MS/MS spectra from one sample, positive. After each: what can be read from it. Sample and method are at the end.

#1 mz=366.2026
55.0551:7 <C4H7+>; 56.0503:8 <C3H6N+>; 70.0660:9 <C4H8N+>;
72.0816:44 <C4H10N+>; 74.0609:32 <C3H8NO+>; 84.0814:10 <C5H10N+>;
86.0971:55 <C5H12N+>; 91.0548:7 <C7H7+>; 101.0713:10 <C4H9N2O+>;
107.0497:7 <C7H7O+>; 120.0811:100 <C8H10N+>; 128.1072:15 <C7H14NO+>;
129.1025:10 <C6H13N2O+>; 136.0758:61 <C8H10NO+>; 166.0864:11 <C9H12NO2+>;
169.1226:8 <C10H17O2+>; 173.1288:43 <C8H17N2O2+>; 201.1234:17 <C9H17N2O3+>;
207.1132:21 <C11H15N2O2+>; 221.1289:10 <C12H17N2O2+>; 233.1648:26 <C14H21N2O+>;
235.1078:9 <C12H15N2O3+>
Annotation: C18H28N3O5+; most likely C18H27N3O5 as [M+H]+. No structure assigned. CE 27.5.

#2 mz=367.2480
55.0551:23 <C4H7+>; 57.0344:8 <C3H5O+>; 67.0550:18 <C5H7+>;
69.0707:17 <C5H9+>; 71.0863:38 <C5H11+>; 79.0549:14 <C6H7+>;
81.0342:5 <C5H5O+>; 81.0705:16 <C6H9+>; 83.0862:7 <C6H11+>;
91.0548:7 <C7H7+>; 93.0705:8 <C7H9+>; 95.0497:6 <C6H7O+>;
95.0860:7 <C7H11+>; 97.1018:10 <C7H13+>; 99.0810:31 <C6H11O+>;
105.0700:6 <C8H9+>; 107.0860:8 <C8H11+>; 109.1016:5 <C8H13+>;
125.0965:6 <C8H13O+>; 275.2001:8; 293.2111:100 <C18H29O3+ (loss of C3H6O2)>;
367.2476:27 <C21H35O5+ precursor>
Annotation: Composition C21H35O5+; not identified further. CE 27.5.

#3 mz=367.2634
67.0551:54 <C5H7+>; 69.0707:31 <C5H9+>; 79.0550:42 <C6H7+>;
81.0706:70 <C6H9+>; 91.0548:75 <C7H7+>; 93.0705:79 <C7H9+>;
95.0496:41 <C6H7O+>; 95.0861:75 <C7H11+>; 105.0703:100 <C8H9+>;
107.0860:72 <C8H11+>; 109.1017:48 <C8H13+>; 119.0859:93 <C9H11+>;
121.1015:50 <C9H13+>; 131.0858:64 <C10H11+>; 133.1014:59 <C10H13+>;
143.0856:43 <C11H11+>; 145.1013:64 <C11H13+>; 157.1012:59 <C12H13+>;
159.1170:49 <C12H15+>; 161.0961:40 <C11H13O+>; 173.1329:29 <C13H17+>;
367.2642:68 <C25H35O2+ precursor>
Annotation: Level 3: related to the [M+H-H2O]+ ion of 21,21-O-dihydroophiobolin G, CC(C)=CC=CC(C)C1CCC2(C)CC3C(C)=CC(=O)C3C(CO)=CCC12, with +O (+15.9949 Da). Ion formula C25H35O2+. Likely change: an extra oxygen (hydroxylated or oxidized form). Treat the relationship as a lead only. CE 27.5.

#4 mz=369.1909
55.0551:18 <C4H7+>; 67.0551:52 <C5H7+>; 69.0343:15 <C4H5O+>;
79.0550:85 <C6H7+>; 81.0343:27 <C5H5O+>; 81.0707:42 <C6H9+>;
85.0291:24 <C4H5O2+>; 91.0549:69 <C7H7+>; 93.0705:100 <C7H9+>;
95.0497:21 <C6H7O+>; 95.0862:31 <C7H11+>; 105.0704:46 <C8H9+>;
107.0860:27 <C8H11+>; 109.0286:19 <C6H5O2+>; 119.0858:28 <C9H11+>;
127.0392:27 <C6H7O3+>; 129.0702:25 <C10H9+>; 147.1171:60 <C11H15+>;
161.1326:17 <C12H17+>; 171.1168:43 <C13H15+>; 189.1273:24 <C13H17O+>;
207.1382:49 <C13H19O2+>
Annotation: Composition C19H29O7+; not identified further. CE 27.5.

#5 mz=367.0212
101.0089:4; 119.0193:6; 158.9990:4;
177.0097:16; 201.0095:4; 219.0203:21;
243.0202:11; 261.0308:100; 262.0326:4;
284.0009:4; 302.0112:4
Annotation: Unassigned. CE 27.5.

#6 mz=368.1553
57.0344:12 <C3H5O+>; 69.0343:39 <C4H5O+>; 72.0814:15;
81.0342:25 <C5H5O+>; 84.0451:17; 84.0814:32;
85.0291:100 <C4H5O2+>; 85.0655:38 <C5H9O+>; 86.0972:22;
87.0084:42 <C3H3O3+>; 97.0289:49 <C5H5O2+>; 98.9760:19;
99.0444:16 <C5H7O2+>; 105.0188:67 <C3H5O4+>; 109.0289:24 <C6H5O2+>;
110.0719:32; 120.0813:35; 127.0392:74 <C6H7O3+>;
129.1025:17; 145.0498:44 <C6H9O4+>; 159.0290:13 <C6H7O5+>;
231.0505:17
Annotation: Composition C14H26NO10+; not identified further. CE 27.5.

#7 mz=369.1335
97.0290:10 <C5H5O2+>; 179.0857:10 <C14H11+>; 197.0963:13 <C14H13O+>;
207.0800:9; 209.0964:7 <C15H13O+>; 225.0912:10 <C15H13O2+>;
227.1074:5 <C15H15O2+>; 233.0963:6 <C17H13O+>; 236.0829:5;
237.0916:5 <C16H13O2+>; 255.1018:100 <C16H15O3+>; 264.0783:10 <C17H12O3+•>;
267.1019:6 <C17H15O3+>; 279.1016:44 <C18H15O3+ (loss of C3H6O3)>; 281.1173:10 <C18H17O3+ (loss of C3H4O3)>;
305.1170:9; 309.1133:11 <C19H17O4+ (loss of C2H4O2)>; 321.1122:5 <C20H17O4+ (loss of CH4O2)>;
333.1121:11; 339.1223:8; 351.1237:16 <C21H19O5+ (loss of H2O)>;
369.1339:16 <C21H21O6+ precursor>
Annotation: Composition C21H21O6+; not identified further. CE 27.5.

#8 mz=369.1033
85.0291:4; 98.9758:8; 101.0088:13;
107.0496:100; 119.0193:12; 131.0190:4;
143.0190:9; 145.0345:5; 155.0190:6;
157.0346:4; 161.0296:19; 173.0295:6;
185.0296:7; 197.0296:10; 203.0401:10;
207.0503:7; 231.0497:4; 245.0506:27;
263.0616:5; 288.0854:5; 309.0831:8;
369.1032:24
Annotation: Not annotated. CE 27.5.

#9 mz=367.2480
55.0187:5 <C3H3O+>; 55.0552:25 <C4H7+>; 57.0344:9 <C3H5O+>;
67.0551:20 <C5H7+>; 69.0707:15 <C5H9+>; 71.0863:45 <C5H11+>;
79.0550:18 <C6H7+>; 81.0343:6 <C5H5O+>; 81.0706:17 <C6H9+>;
83.0862:6 <C6H11+>; 91.0548:7 <C7H7+>; 93.0706:12 <C7H9+>;
95.0498:7 <C6H7O+>; 95.0861:8 <C7H11+>; 97.1017:10 <C7H13+>;
99.0810:33 <C6H11O+>; 105.0703:6 <C8H9+>; 107.0860:10 <C8H11+>;
125.0965:8 <C8H13O+>; 275.2006:14 <C18H27O2+ (loss of C3H8O3)>; 293.2111:100 <C18H29O3+ (loss of C3H6O2)>;
367.2480:25 <C21H35O5+ precursor>
Annotation: Composition C21H35O5+; not identified further. CE 27.5.

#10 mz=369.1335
175.0758:6 <C11H11O2+>; 199.0755:21 <C13H11O2+>; 219.0802:8 <C16H11O+>;
231.0804:6 <C17H11O+>; 235.0754:8 <C16H11O2+>; 237.0911:6 <C16H13O2+>;
247.0757:8 <C17H11O2+>; 248.0832:5; 249.0909:5 <C17H13O2+>;
251.0707:5 <C16H11O3+>; 264.0782:6; 265.0860:14 <C17H13O3+>;
291.1012:12; 293.0807:8; 307.0966:8 <C19H15O4+ (loss of C2H6O2)>;
309.1122:15 <C19H17O4+ (loss of C2H4O2)>; 311.1289:7 <C19H19O4+ (loss of C2H2O2)>; 319.0963:8;
337.1071:100 <C20H17O5+ (loss of CH4O)>; 338.1148:6; 339.1226:10;
369.1339:30 <C21H21O6+ precursor>
Annotation: Composition C21H21O6+; not identified further. CE 27.5.

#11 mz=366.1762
53.0394:4 <C4H5+>; 55.0189:10 <C3H3O+>; 55.0549:4 <C4H7+>;
57.0344:4 <C3H5O+>; 61.0291:5 <C2H5O2+>; 69.0343:37 <C4H5O+>;
70.0660:5; 71.0499:5 <C4H7O+>; 73.0291:6 <C3H5O2+>;
81.0343:25 <C5H5O+>; 85.0291:100 <C4H5O2+>; 87.0083:47 <C3H3O3+>;
97.0289:29 <C5H5O2+>; 99.0445:13 <C5H7O2+>; 105.0187:58 <C3H5O4+>;
107.0497:14 <C7H7O+>; 109.0289:26 <C6H5O2+>; 127.0392:58 <C6H7O3+>;
145.0498:30 <C6H9O4+>; 159.0288:12 <C6H7O5+>; 209.1181:5 <C12H17O3+>;
231.0503:19
Annotation: C15H28NO9+; most likely C15H24O9 as [M+NH4]+. No structure assigned. CE 27.5.
Chance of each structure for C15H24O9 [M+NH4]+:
CCC=CCCOC1OC(COC(=O)CC(=O)O)C(O)C(O)C1O: 43%
something else: 57%

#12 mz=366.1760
55.0188:7 <C3H3O+>; 57.0343:5 <C3H5O+>; 61.0292:5 <C2H5O2+>;
69.0343:37 <C4H5O+>; 71.0500:4 <C4H7O+>; 73.0290:6 <C3H5O2+>;
81.0342:21 <C5H5O+>; 85.0291:100 <C4H5O2+>; 86.0971:9;
87.0083:51 <C3H3O3+>; 97.0290:30 <C5H5O2+>; 99.0447:13 <C5H7O2+>;
105.0187:92 <C3H5O4+>; 107.0495:5 <C7H7O+>; 109.0288:30 <C6H5O2+>;
120.0814:9; 127.0392:75 <C6H7O3+>; 145.0496:33 <C6H9O4+>;
159.0293:11 <C6H7O5+>; 207.1127:6; 231.0499:23;
249.0603:9 <C9H13O8+>
Annotation: C15H28NO9+; most likely C15H24O9 as [M+NH4]+. No structure assigned. CE 27.5.
Chance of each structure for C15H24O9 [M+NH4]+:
CCC=CCCOC1OC(COC(=O)CC(=O)O)C(O)C(O)C1O: 43%
something else: 57%

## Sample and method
Study organism: Bletilla striata
MS platform: Q Exactive
Title: Reference metabolome of Bletilla striata, several tissues, redundant spectra removed
